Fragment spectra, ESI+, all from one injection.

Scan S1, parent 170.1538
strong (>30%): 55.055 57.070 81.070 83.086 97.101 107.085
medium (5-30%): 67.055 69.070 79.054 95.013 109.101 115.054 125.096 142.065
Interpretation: C10H20NO+; most likely C10H19NO as [M+H]+. No structure assigned. (p = 0.84). Retention time: 194 s.
Peaks: 55.055 C4H7+ (loss of C6H13NO); 57.070 C4H9+ (loss of C6H11NO); 67.055 C5H7+ (loss of C5H13NO); 69.070 C5H9+ (loss of C5H11NO); 79.054 C6H7+ (loss of C4H13NO); 81.070 C6H9+ (loss of C4H11NO); 83.086 C6H11+ (loss of C4H9NO); 97.101 C7H13+ (loss of C3H7NO); 107.085 C8H11+ (loss of C2H9NO); 109.101 C8H13+ (loss of C2H7NO); 125.096 C8H13O+ (loss of C2H7N)

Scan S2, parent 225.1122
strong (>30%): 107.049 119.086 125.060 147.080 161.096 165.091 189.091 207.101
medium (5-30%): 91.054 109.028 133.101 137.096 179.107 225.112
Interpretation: Composition C12H17O4+; not identified further. (p = 1.00). Retention time: 191 s.
Peaks: 91.054 C7H7+ (loss of C5H10O4); 107.049 C7H7O+ (loss of C5H10O3); 109.028 C6H5O2+ (loss of C6H12O2); 119.086 C9H11+ (loss of C3H6O4); 125.060 C7H9O2+ (loss of C5H8O2); 133.101 C10H13+ (loss of C2H4O4); 137.096 C9H13O+ (loss of C3H4O3); 147.080 C10H11O+ (loss of C2H6O3); 161.096 C11H13O+ (loss of CH2O2 + H2O); 165.091 C10H13O2+ (loss of C2H4O2); 179.107 C11H15O2+ (loss of CH2O2); 189.091 C12H13O2+ (loss of 2 H2O); 207.101 C12H15O3+ (loss of H2O); 225.112 precursor

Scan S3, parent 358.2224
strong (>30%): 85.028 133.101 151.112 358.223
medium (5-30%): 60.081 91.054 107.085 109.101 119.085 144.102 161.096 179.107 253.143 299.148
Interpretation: Level 3: CAR 11:2;O2 | C18H31NO6 | [M+H]+. Only the carbons, unsaturation and extra oxygens of the chain are known. Retention time: 193 s.
Peaks: 60.081 C3H10N+; 85.028 C4H5O2+; 91.054 C7H7+; 107.085 C8H11+; 109.101 C8H13+; 119.085 C9H11+; 133.101 C10H13+; 144.102 C7H14NO2+; 151.112 C10H15O+; 161.096 C11H13O+ (loss of C7H19NO5); 179.107 C11H15O2+ (loss of C7H17NO4); 253.143 C14H21O4+ (loss of C4H11NO2); 299.148 C15H23O6+ (loss of C3H9N); 358.223 precursor

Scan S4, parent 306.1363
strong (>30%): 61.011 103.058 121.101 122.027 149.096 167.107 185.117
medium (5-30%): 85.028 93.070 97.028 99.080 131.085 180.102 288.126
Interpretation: C13H24NO5S+; most likely C13H23NO5S as [M+H]+. No structure assigned. Class: Carboxylic acids and derivatives. (p = 0.87). Retention time: 188 s.
Peaks: 61.011 C2H5S+; 85.028 C4H5O2+; 93.070 C7H9+; 97.028 C5H5O2+; 99.080 C6H11O+; 103.058 C5H11S+; 121.101 C9H13+ (loss of C4H11NO5S); 122.027 C3H8NO2S+ (loss of C10H16O3); 131.085 C10H11+ (loss of C3H13NO5S); 149.096 C10H13O+ (loss of C3H11NO4S); 167.107 C10H15O2+ (loss of C3H9NO3S); 180.102 C10H14NO2+ (loss of C3H10O3S); 185.117 C10H17O3+ (loss of C3H7NO2S); 288.126 C13H22NO4S+ (loss of H2O)

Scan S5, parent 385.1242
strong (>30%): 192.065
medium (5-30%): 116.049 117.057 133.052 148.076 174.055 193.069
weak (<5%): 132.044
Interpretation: C16H21N2O9+; most likely C16H17NO9 as [M+NH4]+. No structure assigned. (p = 0.99). Retention time: 196 s.
Ranked candidates for C16H17NO9 [M+NH4]+: COn1cc(C(=O)OC2OC(C(=O)O)C(O)C(O)C2O)c2ccccc21 (in silico): 0.12; other: 0.88
Peaks: 116.049 C8H6N+; 148.076 C9H10NO+; 174.055 C10H8NO2+; 192.065 C10H10NO3+ (loss of C6H11NO6)

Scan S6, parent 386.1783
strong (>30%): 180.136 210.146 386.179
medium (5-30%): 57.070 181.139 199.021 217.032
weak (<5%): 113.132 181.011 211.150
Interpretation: C16H29NNaO8+; most likely C16H29NO8 as [M+Na]+. No structure assigned. (p = 0.99). Retention time: 193 s.
Peaks: 57.070 C4H9+; 180.136 C9H19NNaO+; 181.011 C6H6NaO5+; 199.021 C6H8NaO6+ (loss of C10H21NO2); 210.146 C10H21NNaO2+ (loss of C6H8O6); 217.032 C6H10NaO7+ (loss of C10H19NO); 386.179 precursor

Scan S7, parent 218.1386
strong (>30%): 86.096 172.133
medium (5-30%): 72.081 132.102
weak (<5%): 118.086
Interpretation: Composition C10H20NO4+; not identified further. Possibly formed in the source. (p = 1.00). Retention time: 184 s.
Peaks: 72.081 C4H10N+ (loss of C6H10O4); 86.096 C5H12N+ (loss of C5H8O4); 118.086 C5H12NO2+ (loss of C5H8O2); 132.102 C6H14NO2+ (loss of C4H6O2); 172.133 C9H18NO2+ (loss of CH2O2)

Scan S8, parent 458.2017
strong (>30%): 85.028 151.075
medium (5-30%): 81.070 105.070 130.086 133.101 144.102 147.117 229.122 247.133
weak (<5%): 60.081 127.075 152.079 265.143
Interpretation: C21H32NO10+; most likely C21H28O10 as [M+NH4]+. No structure assigned. Class: Organooxygen compounds. (p = 0.98). Retention time: 183 s.
Ranked candidates for C21H28O10 [M+NH4]+: gamma-CEHC glucuronide, Cc1c(OC2OC(C(=O)O)C(O)C(O)C2O)cc2c(c1C)OC(C)(CCC(=O)O)CC2: 0.22; other: 0.78
Peaks: 81.070 C6H9+; 85.028 C4H5O2+; 105.070 C8H9+; 127.075 C7H11O2+; 133.101 C10H13+; 147.117 C11H15+; 151.075 C9H11O2+; 229.122 C15H17O2+; 247.133 C15H19O3+

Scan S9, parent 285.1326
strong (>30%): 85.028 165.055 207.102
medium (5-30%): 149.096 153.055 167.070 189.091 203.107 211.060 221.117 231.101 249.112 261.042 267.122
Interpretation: C14H21O6+; most likely C14H20O6 as [M+H]+. No structure assigned. (p = 0.99). Retention time: 193 s.
Ranked candidates for C14H20O6 [M+H]+: Cc1c(CCCC(C)O)oc(CCC(=O)O)c1C(=O)O: 0.21; other: 0.79
Peaks: 85.028 C4H5O2+; 149.096 C10H13O+ (loss of C4H8O5); 153.055 C8H9O3+ (loss of C6H12O3); 165.055 C9H9O3+ (loss of C5H12O3); 167.070 C9H11O3+ (loss of C5H10O3); 189.091 C12H13O2+ (loss of C2H8O4); 203.107 C13H15O2+ (loss of CH6O4); 207.102 C12H15O3+ (loss of C2H6O3); 211.060 C10H11O5+ (loss of C4H10O); 221.117 C13H17O3+ (loss of CH2O2 + H2O); 231.101 C14H15O3+ (loss of 3 H2O); 249.112 C14H17O4+ (loss of 2 H2O); 267.122 C14H19O5+ (loss of H2O)

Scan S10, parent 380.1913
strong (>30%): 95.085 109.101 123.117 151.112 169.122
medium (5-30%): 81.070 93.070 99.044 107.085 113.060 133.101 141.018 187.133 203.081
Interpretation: C16H30NO9+; most likely C16H26O9 as [M+NH4]+. No structure assigned. (p = 0.97). Retention time: 184 s.
Peaks: 81.070 C6H9+; 93.070 C7H9+; 95.085 C7H11+; 99.044 C5H7O2+; 107.085 C8H11+; 109.101 C8H13+; 113.060 C6H9O2+; 123.117 C9H15+; 133.101 C10H13+; 141.018 C6H5O4+; 151.112 C10H15O+; 169.122 C10H17O2+; 187.133 C10H19O3+ (loss of C6H11NO6)

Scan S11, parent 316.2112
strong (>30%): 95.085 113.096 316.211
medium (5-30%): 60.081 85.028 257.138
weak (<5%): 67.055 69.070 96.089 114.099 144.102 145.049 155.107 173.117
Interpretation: C16H30NO5+; most likely C16H29NO5 as [M+H]+. No structure assigned. (p = 0.90). Retention time: 183 s.
Peaks: 60.081 C3H10N+; 85.028 C4H5O2+; 95.085 C7H11+; 113.096 C7H13O+; 144.102 C7H14NO2+ (loss of C9H16O3); 257.138 C13H21O5+ (loss of C3H9N); 316.211 precursor

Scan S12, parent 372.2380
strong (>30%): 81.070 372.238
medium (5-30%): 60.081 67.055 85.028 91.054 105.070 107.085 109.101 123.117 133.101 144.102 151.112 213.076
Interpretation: [M+H]+ of CAR 12:2;O2, C19H33NO6 (rule-based lipid annotation). Retention time: 186 s.
Peaks: 60.081 C3H10N+; 67.055 C5H7+; 81.070 C6H9+; 85.028 C4H5O2+; 91.054 C7H7+; 105.070 C8H9+; 107.085 C8H11+; 109.101 C8H13+; 123.117 C9H15+; 133.101 C10H13+; 144.102 C7H14NO2+; 151.112 C10H15O+; 213.076 C10H13O5+ (loss of C9H21NO); 372.238 precursor

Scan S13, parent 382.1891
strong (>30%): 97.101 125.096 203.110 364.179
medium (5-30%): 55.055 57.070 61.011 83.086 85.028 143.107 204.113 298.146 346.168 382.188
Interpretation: Best ion formula, uncertain: C16H32NO7S+. (p = 0.51). Retention time: 191 s.
Peaks: 55.055 C4H7+; 57.070 C4H9+; 61.011 C2H5S+; 83.086 C6H11+; 85.028 C4H5O2+; 97.101 C7H13+; 125.096 C8H13O+; 143.107 C8H15O2+; 203.110 C10H19O2S+ (loss of C6H13NO5); 298.146 C15H24NO3S+ (loss of CH8O4); 346.168 C16H28NO5S+ (loss of 2 H2O); 364.179 C16H30NO6S+ (loss of H2O); 382.188 precursor

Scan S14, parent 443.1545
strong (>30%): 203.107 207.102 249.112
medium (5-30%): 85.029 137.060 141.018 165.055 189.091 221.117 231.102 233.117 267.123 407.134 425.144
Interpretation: Composition C20H27O11+; not identified further. (p = 0.99). Retention time: 195 s.
Peaks: 85.029 C4H5O2+; 137.060 C8H9O2+; 141.018 C6H5O4+; 165.055 C9H9O3+; 189.091 C12H13O2+; 203.107 C13H15O2+; 207.102 C12H15O3+; 221.117 C13H17O3+; 231.102 C14H15O3+; 233.117 C14H17O3+; 249.112 C14H17O4+ (loss of C6H10O7); 267.123 C14H19O5+ (loss of C6H8O6); 407.134 C20H23O9+ (loss of 2 H2O); 425.144 C20H25O10+ (loss of H2O)

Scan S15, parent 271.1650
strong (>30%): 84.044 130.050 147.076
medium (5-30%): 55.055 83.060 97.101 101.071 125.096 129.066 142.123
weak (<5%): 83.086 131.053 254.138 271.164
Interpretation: Composition C13H23N2O4+; not identified further. (p = 1.00). Retention time: 187 s.
Peaks: 55.055 C4H7+; 83.060 C4H7N2+ (loss of C9H16O4); 83.086 C6H11+ (loss of C7H12N2O4); 84.044 C4H6NO+ (loss of C9H17NO3); 97.101 C7H13+ (loss of C6H10N2O4); 101.071 C4H9N2O+ (loss of C9H14O3); 125.096 C8H13O+ (loss of C5H10N2O3); 129.066 C5H9N2O2+ (loss of C8H14O2); 130.050 C5H8NO3+ (loss of C8H15NO); 142.123 C8H16NO+ (loss of C5H7NO3); 147.076 C5H11N2O3+ (loss of C8H12O); 271.164 precursor

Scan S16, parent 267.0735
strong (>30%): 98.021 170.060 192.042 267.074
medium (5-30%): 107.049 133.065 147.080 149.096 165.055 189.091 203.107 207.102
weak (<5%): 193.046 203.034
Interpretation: C13H12N2NaO3+; most likely C13H12N2O3 as [M+Na]+. No structure assigned. (p = 0.96). Retention time: 188 s.
Ranked candidates for C13H12N2O3 [M+Na]+: Indolyl-3-acryloylglycine, O=C(O)CNC(=O)C=Cc1c[nH]c2ccccc12: 0.18; 2-[3-(1H-indol-2-yl)prop-2-enoylamino]acetic acid, O=C(O)CNC(=O)C=Cc1cc2ccccc2[nH]1: 0.18; other: 0.64
Peaks: 98.021 C2H5NNaO2+ (loss of C11H7NO); 107.049 C7H7O+ (loss of C6H5N2NaO2); 133.065 C9H9O+ (loss of C4H3N2NaO2); 147.080 C10H11O+ (loss of C3HN2NaO2); 165.055 C9H9O3+ (loss of C4H3N2Na); 170.060 C11H8NO+ (loss of C2H4NNaO2); 192.042 C11H7NNaO+ (loss of C2H5NO2); 267.074 precursor

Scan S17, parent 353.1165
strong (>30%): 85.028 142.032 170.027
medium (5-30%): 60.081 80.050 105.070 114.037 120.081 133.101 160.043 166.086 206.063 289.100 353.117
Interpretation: Composition C16H21N2O5S+; not identified further. (p = 0.95). Retention time: 192 s.
Ranked candidates for C16H22N2O6S [M+H-H2O]+: O=C(O)CCC(O)NC(CS)C(=O)NC(Cc1ccccc1)C(=O)O (in silico): 0.13; other: 0.87
Peaks: 60.081 C3H10N+; 80.050 C5H6N+; 85.028 C4H5O2+; 105.070 C8H9+; 114.037 C5H8NS+; 120.081 C8H10N+; 133.101 C10H13+; 142.032 C6H8NOS+; 160.043 C6H10NO2S+ (loss of C10H11NO3); 166.086 C9H12NO2+ (loss of C7H9NO3S); 170.027 C7H8NO2S+ (loss of C9H13NO3); 206.063 C11H12NOS+ (loss of C5H9NO4); 289.100 C15H17N2O2S+ (loss of CH2O2 + H2O); 353.117 precursor

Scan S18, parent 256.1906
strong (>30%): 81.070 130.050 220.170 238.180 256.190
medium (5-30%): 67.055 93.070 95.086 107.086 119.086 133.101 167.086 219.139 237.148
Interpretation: Composition C14H26NO3+; not identified further. (p = 1.00). Retention time: 192 s.
Peaks: 67.055 C5H7+ (loss of C9H19NO3); 81.070 C6H9+ (loss of C8H17NO3); 93.070 C7H9+ (loss of C7H17NO3); 95.086 C7H11+ (loss of C7H15NO3); 107.086 C8H11+ (loss of C6H15NO3); 119.086 C9H11+ (loss of C5H15NO3); 130.050 C5H8NO3+ (loss of C9H18); 133.101 C10H13+ (loss of C4H13NO3); 220.170 C14H22NO+ (loss of 2 H2O); 238.180 C14H24NO2+ (loss of H2O); 256.190 precursor

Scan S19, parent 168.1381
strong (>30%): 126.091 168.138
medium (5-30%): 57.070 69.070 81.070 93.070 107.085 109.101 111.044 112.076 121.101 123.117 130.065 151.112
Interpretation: Composition C10H18NO+; not identified further. (p = 1.00). Retention time: 186 s.
Peaks: 57.070 C4H9+ (loss of C6H9NO); 69.070 C5H9+ (loss of C5H9NO); 81.070 C6H9+ (loss of C4H9NO); 93.070 C7H9+ (loss of C3H9NO); 107.085 C8H11+ (loss of C2H7NO); 109.101 C8H13+ (loss of C2H5NO); 112.076 C6H10NO+ (loss of C4H8); 121.101 C9H13+ (loss of CH5NO); 123.117 C9H15+ (loss of CH3NO); 126.091 C7H12NO+ (loss of C3H6); 151.112 C10H15O+ (loss of NH3); 168.138 precursor

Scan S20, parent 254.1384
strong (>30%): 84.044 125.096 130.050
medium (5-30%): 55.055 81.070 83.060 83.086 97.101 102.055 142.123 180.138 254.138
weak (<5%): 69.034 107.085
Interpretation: Composition C13H20NO4+; not identified further. Class: Carboxylic acids and derivatives. (p = 0.99). Retention time: 191 s.
Peaks: 55.055 C4H7+ (loss of C9H13NO4); 69.034 C4H5O+ (loss of C9H15NO3); 81.070 C6H9+ (loss of C7H11NO4); 83.086 C6H11+ (loss of C7H9NO4); 84.044 C4H6NO+ (loss of C9H14O3); 97.101 C7H13+ (loss of C6H7NO4); 102.055 C4H8NO2+ (loss of C9H12O2); 107.085 C8H11+ (loss of C5H9NO4); 125.096 C8H13O+ (loss of C5H7NO3); 130.050 C5H8NO3+ (loss of C8H12O); 142.123 C8H16NO+ (loss of C5H4O3); 180.138 C11H18NO+ (loss of C2H2O3); 254.138 precursor

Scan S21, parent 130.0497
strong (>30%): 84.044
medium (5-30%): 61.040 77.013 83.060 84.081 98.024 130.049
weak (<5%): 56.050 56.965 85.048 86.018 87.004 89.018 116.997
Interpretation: Composition C5H8NO3+; not identified further. (p = 1.00). Retention time: 190 s.
Peaks: 84.044 C4H6NO+ (loss of CH2O2); 98.024 C4H4NO2+ (loss of CH4O); 130.049 precursor

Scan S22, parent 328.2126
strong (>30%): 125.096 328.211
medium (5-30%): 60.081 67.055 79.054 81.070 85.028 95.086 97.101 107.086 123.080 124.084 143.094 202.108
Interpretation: Composition C17H30NO5+; not identified further. (p = 0.98). Retention time: 189 s.
Peaks: 60.081 C3H10N+; 67.055 C5H7+; 79.054 C6H7+; 81.070 C6H9+; 85.028 C4H5O2+; 95.086 C7H11+; 97.101 C7H13+; 107.086 C8H11+; 123.080 C8H11O+; 125.096 C8H13O+; 202.108 C9H16NO4+ (loss of C8H14O); 328.211 precursor

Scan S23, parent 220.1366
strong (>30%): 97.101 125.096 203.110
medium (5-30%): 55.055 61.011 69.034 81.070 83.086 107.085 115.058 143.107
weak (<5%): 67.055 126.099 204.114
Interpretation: Composition C10H22NO2S+; not identified further. (p = 0.96). Retention time: 196 s.
Peaks: 55.055 C4H7+ (loss of C6H15NO2S); 61.011 C2H5S+ (loss of C8H17NO2); 67.055 C5H7+ (loss of C5H15NO2S); 69.034 C4H5O+ (loss of C6H17NOS); 81.070 C6H9+ (loss of C4H13NO2S); 83.086 C6H11+ (loss of C4H11NO2S); 97.101 C7H13+ (loss of C3H9NO2S); 107.085 C8H11+ (loss of C2H11NO2S); 115.058 C6H11S+ (loss of C4H11NO2); 125.096 C8H13O+ (loss of C2H9NOS); 143.107 C8H15O2+ (loss of C2H7NS); 203.110 C10H19O2S+ (loss of NH3)

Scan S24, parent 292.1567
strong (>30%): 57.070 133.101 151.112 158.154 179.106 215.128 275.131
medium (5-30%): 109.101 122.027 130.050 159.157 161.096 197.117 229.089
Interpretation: Best ion formula, uncertain: C13H26NO4S+. (p = 0.81). Retention time: 186 s.
Peaks: 57.070 C4H9+; 109.101 C8H13+ (loss of C5H13NO4S); 133.101 C10H13+ (loss of C3H13NO4S); 151.112 C10H15O+ (loss of C3H11NO3S); 158.154 C9H20NO+ (loss of C4H6O3S); 161.096 C11H13O+ (loss of C2H13NO3S); 179.106 C11H15O2+ (loss of C2H11NO2S); 197.117 C11H17O3+ (loss of C2H9NOS); 215.128 C11H19O4+ (loss of C2H7NS); 229.089 C11H17O3S+ (loss of C2H9NO); 275.131 C13H23O4S+ (loss of NH3)

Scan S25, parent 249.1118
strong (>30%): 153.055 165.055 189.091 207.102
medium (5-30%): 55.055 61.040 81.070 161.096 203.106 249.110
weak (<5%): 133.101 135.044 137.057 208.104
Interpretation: Composition C14H17O4+; not identified further. (p = 1.00). Retention time: 194 s.
Peaks: 55.055 C4H7+ (loss of C10H10O4); 81.070 C6H9+ (loss of C8H8O4); 133.101 C10H13+ (loss of C4H4O4); 153.055 C8H9O3+ (loss of C6H8O); 161.096 C11H13O+ (loss of C3H4O3); 165.055 C9H9O3+ (loss of C5H8O); 189.091 C12H13O2+ (loss of C2H4O2); 203.106 C13H15O2+ (loss of CH2O2); 207.102 C12H15O3+ (loss of C2H2O); 249.110 precursor

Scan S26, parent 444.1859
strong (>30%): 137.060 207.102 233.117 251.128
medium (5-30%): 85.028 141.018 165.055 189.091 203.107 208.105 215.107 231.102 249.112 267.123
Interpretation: C20H30NO10+; most likely C20H26O10 as [M+NH4]+. No structure assigned. (p = 0.96). Retention time: 194 s.
Ranked candidates for C20H26O10 [M+NH4]+: delta-CEHC glucuronide, Cc1cc(OC2OC(C(=O)O)C(O)C(O)C2O)cc2c1OC(C)(CCC(=O)O)CC2: 0.13; other: 0.87
Peaks: 85.028 C4H5O2+; 137.060 C8H9O2+; 141.018 C6H5O4+; 165.055 C9H9O3+; 189.091 C12H13O2+; 203.107 C13H15O2+; 207.102 C12H15O3+; 215.107 C14H15O2+; 231.102 C14H15O3+; 233.117 C14H17O3+; 249.112 C14H17O4+ (loss of C6H13NO6); 251.128 C14H19O4+ (loss of C6H11NO6); 267.123 C14H19O5+ (loss of C6H11NO5)

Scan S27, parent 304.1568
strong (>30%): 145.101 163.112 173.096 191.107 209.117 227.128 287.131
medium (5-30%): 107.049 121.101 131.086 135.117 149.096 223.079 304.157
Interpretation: Level 4: C14H26NO4S+. Retention time: 194 s.
Peaks: 107.049 C7H7O+ (loss of C7H19NO3S); 121.101 C9H13+ (loss of C5H13NO4S); 131.086 C10H11+ (loss of C4H15NO4S); 135.117 C10H15+ (loss of C4H11NO4S); 145.101 C11H13+ (loss of C3H13NO4S); 149.096 C10H13O+ (loss of C4H13NO3S); 163.112 C11H15O+ (loss of C3H11NO3S); 173.096 C12H13O+ (loss of C2H13NO3S); 191.107 C12H15O2+ (loss of C2H11NO2S); 209.117 C12H17O3+ (loss of C2H9NOS); 223.079 C12H15O2S+ (loss of C2H11NO2); 227.128 C12H19O4+ (loss of C2H7NS); 287.131 C14H23O4S+ (loss of NH3); 304.157 precursor

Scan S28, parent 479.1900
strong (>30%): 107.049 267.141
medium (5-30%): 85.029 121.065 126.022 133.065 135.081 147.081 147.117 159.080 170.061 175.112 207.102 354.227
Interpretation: C24H31O10+; most likely C24H30O10 as [M+H]+. No structure assigned. (p = 0.91). Retention time: 189 s.
Ranked candidates for C24H30O10 [M+H]+: Enterodiol glucuronide, O=C(O)C1OC(Oc2cccc(CC(CO)C(CO)Cc3cccc(O)c3)c2)C(O)C(O)C1O: 0.11; other: 0.89
Peaks: 85.029 C4H5O2+; 107.049 C7H7O+; 121.065 C8H9O+; 133.065 C9H9O+; 135.081 C9H11O+; 147.081 C10H11O+; 147.117 C11H15+; 159.080 C11H11O+; 175.112 C12H15O+; 207.102 C12H15O3+

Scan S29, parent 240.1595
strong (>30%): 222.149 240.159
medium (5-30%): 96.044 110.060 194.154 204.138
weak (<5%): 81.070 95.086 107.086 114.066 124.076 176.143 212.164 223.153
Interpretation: C13H22NO3+; most likely C13H21NO3 as [M+H]+. No structure assigned. (p = 0.86). Retention time: 190 s.
Peaks: 81.070 C6H9+ (loss of C7H13NO3); 95.086 C7H11+ (loss of C6H11NO3); 96.044 C5H6NO+ (loss of C8H16O2); 107.086 C8H11+ (loss of C5H11NO3); 110.060 C6H8NO+ (loss of C7H14O2); 124.076 C7H10NO+ (loss of C6H12O2); 176.143 C12H18N+ (loss of CH2O2 + H2O); 194.154 C12H20NO+ (loss of CH2O2); 204.138 C13H18NO+ (loss of 2 H2O); 212.164 C12H22NO2+ (loss of CO); 222.149 C13H20NO2+ (loss of H2O); 240.159 precursor

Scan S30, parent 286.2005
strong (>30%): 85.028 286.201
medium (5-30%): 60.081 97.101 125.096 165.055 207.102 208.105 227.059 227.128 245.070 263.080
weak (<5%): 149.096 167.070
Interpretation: Lipid: CAR 8:1 (C15H27NO4, [M+H]+). Retention time: 193 s.
Peaks: 60.081 C3H10N+; 85.028 C4H5O2+; 97.101 C7H13+ (loss of C8H15NO4); 125.096 C8H13O+ (loss of C7H15NO3); 227.128 C12H19O4+ (loss of C3H9N); 286.201 precursor

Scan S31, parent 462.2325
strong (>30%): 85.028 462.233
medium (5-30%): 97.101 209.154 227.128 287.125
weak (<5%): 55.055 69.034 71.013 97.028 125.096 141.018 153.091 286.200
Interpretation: Composition C21H36NO10+; not identified further. (p = 0.99). Retention time: 181 s.
Peaks: 85.028 C4H5O2+; 97.101 C7H13+; 209.154 C13H21O2+; 227.128 C12H19O4+; 462.233 precursor

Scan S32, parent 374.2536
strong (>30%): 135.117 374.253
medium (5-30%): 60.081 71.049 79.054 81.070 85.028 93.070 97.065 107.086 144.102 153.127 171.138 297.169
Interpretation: [M+H]+ of CAR 12:1;O2, C19H35NO6 (rule-based lipid annotation). Retention time: 182 s.
Peaks: 60.081 C3H10N+; 71.049 C4H7O+; 79.054 C6H7+; 81.070 C6H9+; 85.028 C4H5O2+; 93.070 C7H9+; 97.065 C6H9O+; 107.086 C8H11+; 135.117 C10H15+; 144.102 C7H14NO2+; 153.127 C10H17O+; 171.138 C10H19O2+; 297.169 C16H25O5+ (loss of C3H11NO); 374.253 precursor

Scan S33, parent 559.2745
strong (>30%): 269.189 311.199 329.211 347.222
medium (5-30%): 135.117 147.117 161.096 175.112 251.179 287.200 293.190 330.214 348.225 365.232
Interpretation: C27H43O12+; most likely C27H42O12 as [M+H]+. No structure assigned. Class: Steroids and steroid derivatives. (p = 0.95). Retention time: 183 s.
Peaks: 135.117 C10H15+; 147.117 C11H15+; 161.096 C11H13O+; 175.112 C12H15O+; 251.179 C19H23+; 269.189 C19H25O+; 287.200 C19H27O2+; 293.190 C21H25O+; 329.211 C21H29O3+; 347.222 C21H31O4+; 365.232 C21H33O5+ (loss of C6H10O7)

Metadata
Source: Homo sapiens
Acquired on: Q Exactive
Preparation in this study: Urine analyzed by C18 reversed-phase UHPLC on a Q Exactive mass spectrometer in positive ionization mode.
Sample: material: urine; method: C18 RP-UHPLC positive mode, Q Exactive; clinical group: type 1 diabetes
Project: SEED Grants - - Urine
Keywords: GNPS, Urine, SEED Grants, Metabolomics
